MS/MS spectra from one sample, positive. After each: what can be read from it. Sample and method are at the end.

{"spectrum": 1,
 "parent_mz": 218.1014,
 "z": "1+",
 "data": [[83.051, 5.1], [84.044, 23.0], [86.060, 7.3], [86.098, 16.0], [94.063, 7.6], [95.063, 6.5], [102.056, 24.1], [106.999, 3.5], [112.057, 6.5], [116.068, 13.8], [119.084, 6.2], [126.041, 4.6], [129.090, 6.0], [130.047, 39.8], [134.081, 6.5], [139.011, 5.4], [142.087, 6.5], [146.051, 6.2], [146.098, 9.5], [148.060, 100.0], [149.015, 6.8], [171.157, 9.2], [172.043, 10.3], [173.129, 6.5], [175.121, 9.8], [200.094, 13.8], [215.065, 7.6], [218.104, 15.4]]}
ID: Likely formula C9H15NO5 ([M+H]+, ion C9H16NO5+). Eluted at 44 s.
Chance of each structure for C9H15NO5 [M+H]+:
2-(butanoylamino)pentanedioic acid, CCCC(=O)NC(CCC(=O)O)C(=O)O 0.23
other 0.77
Fragment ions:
218.104 = precursor
148.060 = C5H10NO4+ loss of C4H6O
142.087 = C7H12NO2+ loss of C2H4O3
134.081 = C5H12NO3+ loss of C4H4O2
129.090 = C7H13O2+ loss of C2H3NO3
86.060 = C4H8NO+
84.044 = C4H6NO+

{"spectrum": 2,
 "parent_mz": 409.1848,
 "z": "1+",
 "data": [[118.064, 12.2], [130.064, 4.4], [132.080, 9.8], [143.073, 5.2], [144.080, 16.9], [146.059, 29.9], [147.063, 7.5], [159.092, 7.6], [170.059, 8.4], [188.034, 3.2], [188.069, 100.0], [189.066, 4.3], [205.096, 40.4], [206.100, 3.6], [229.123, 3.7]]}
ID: Composition C22H25N4O4+; not identified further. Eluted at 49 s.
Chance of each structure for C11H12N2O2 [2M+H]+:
Tryptophan, NC(Cc1c[nH]c2ccccc12)C(=O)O 0.30
other 0.70
Fragment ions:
205.096 = C11H13N2O2+
189.066 = C10H9N2O2+
188.069 = C11H10NO2+
170.059 = C11H8NO+
159.092 = C10H11N2+
146.059 = C9H8NO+
144.080 = C10H10N+
132.080 = C9H10N+
130.064 = C9H8N+
118.064 = C8H8N+

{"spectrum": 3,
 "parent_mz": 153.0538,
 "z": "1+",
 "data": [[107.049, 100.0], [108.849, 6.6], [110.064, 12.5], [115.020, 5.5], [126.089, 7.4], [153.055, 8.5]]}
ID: Likely formula C8H8O3 ([M+H]+, ion C8H9O3+). Eluted at 82 s.
Chance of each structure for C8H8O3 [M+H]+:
4-hydroxyphenylacetic acid, O=C(O)Cc1ccc(O)cc1 0.27
Phenoxyacetic acid, O=C(O)COc1ccccc1 0.06
3-Hydroxyphenylacetic acid, O=C(O)Cc1cccc(O)c1 0.05
other 0.62
Fragment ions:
153.055 = precursor
107.049 = C7H7O+ loss of CH2O2

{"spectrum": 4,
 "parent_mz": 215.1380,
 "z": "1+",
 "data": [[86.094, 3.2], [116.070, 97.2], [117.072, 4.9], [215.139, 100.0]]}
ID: Likely formula C10H18N2O3 ([M+H]+, ion C10H19N2O3+). Eluted at 35 s.
Fragment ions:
215.139 = precursor
116.070 = C5H10NO2+ loss of C5H9NO

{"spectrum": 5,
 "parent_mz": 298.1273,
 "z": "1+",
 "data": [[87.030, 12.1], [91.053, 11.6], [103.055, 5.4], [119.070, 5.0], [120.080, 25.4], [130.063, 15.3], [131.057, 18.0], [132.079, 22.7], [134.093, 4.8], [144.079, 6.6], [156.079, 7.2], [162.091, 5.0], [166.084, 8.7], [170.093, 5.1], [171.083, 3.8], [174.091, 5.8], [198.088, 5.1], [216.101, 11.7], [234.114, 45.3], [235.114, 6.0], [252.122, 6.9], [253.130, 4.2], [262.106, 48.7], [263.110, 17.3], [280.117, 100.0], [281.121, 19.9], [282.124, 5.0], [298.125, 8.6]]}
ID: Likely formula C14H19NO6 ([M+H]+, ion C14H20NO6+). Eluted at 35 s.
Chance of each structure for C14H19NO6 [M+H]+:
O=C(O)C(Cc1ccccc1)NCC1(O)OCC(O)C1O 0.24
O=C(O)C(Cc1ccccc1)NCC(=O)C(O)C(O)CO 0.19
other 0.57
Fragment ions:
298.125 = precursor
280.117 = C14H18NO5+ loss of H2O
262.106 = C14H16NO4+ loss of 2 H2O
252.122 = C13H18NO4+ loss of CH2O2
216.101 = C13H14NO2+ loss of CH6O4
174.091 = C11H12NO+
162.091 = C10H12NO+
132.079 = C9H10N+
120.080 = C8H10N+
119.070 = C5H11O3+
103.055 = C8H7+
91.053 = C7H7+

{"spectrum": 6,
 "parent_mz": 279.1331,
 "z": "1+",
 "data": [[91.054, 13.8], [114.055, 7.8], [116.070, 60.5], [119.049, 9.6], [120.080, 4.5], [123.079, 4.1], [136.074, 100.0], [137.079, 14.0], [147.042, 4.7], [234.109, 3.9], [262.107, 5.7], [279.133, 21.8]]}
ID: Formula C14H18N2O4, ion [M+H]+. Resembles tyrosyl-proline (NC(Cc1ccc(O)cc1)C(=O)N1CCCC1C(=O)O) but not peak for peak; possibly an isomer. Eluted at 36 s.
Fragment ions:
279.133 = precursor
262.107 = C14H16NO4+ loss of NH3
136.074 = C8H10NO+
120.080 = C8H10N+
119.049 = C8H7O+
116.070 = C5H10NO2+
114.055 = C5H8NO2+
91.054 = C7H7+

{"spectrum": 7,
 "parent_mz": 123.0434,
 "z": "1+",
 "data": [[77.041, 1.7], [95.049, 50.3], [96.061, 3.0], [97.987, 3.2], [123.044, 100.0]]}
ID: Likely formula C7H6O2 ([M+H]+, ion C7H7O2+). Eluted at 98 s.
Chance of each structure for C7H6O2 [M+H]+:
2-Hydroxybenzaldehyde, O=Cc1ccccc1O 0.10
other 0.90
Fragment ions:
123.044 = precursor
95.049 = C6H7O+ loss of CO

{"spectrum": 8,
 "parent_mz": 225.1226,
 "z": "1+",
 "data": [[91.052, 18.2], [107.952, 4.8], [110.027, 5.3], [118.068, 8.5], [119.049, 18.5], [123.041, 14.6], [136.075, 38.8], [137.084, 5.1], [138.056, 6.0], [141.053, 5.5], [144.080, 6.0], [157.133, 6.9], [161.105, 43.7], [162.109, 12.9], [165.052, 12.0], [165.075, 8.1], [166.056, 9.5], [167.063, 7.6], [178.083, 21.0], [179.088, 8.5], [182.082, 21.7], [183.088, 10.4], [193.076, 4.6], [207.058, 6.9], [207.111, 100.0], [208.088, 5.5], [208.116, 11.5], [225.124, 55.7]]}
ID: Likely formula C11H16N2O3 ([M+H]+, ion C11H17N2O3+). Eluted at 56 s.
Chance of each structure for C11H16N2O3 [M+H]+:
Nifenalol, CC(C)NCC(O)c1ccc([N+](=O)[O-])cc1 0.10
other 0.90
Fragment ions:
225.124 = precursor
207.111 = C11H15N2O2+ loss of H2O
182.082 = C9H12NO3+ loss of C2H5N
144.080 = C10H10N+ loss of CH7NO3
141.053 = C7H9O3+ loss of C4H8N2
136.075 = C8H10NO+ loss of C3H7NO2
119.049 = C8H7O+

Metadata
Source: Homo sapiens
Instrument: maXis
Extract: methanol-water (1:1)
Material: feces
Clinical group: healthy
Method: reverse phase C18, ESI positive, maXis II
Dataset: twin study
Keywords: fecal, NAFLD, twins
Accession: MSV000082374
